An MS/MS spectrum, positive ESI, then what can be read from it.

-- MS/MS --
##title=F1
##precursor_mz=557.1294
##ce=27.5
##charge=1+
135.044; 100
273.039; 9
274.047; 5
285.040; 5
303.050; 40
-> Best ion formula, uncertain: C27H25O13+. (p = 0.87).

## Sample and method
Species named by the depositors: Coffea arabica
Instrument: Q Exactive
Data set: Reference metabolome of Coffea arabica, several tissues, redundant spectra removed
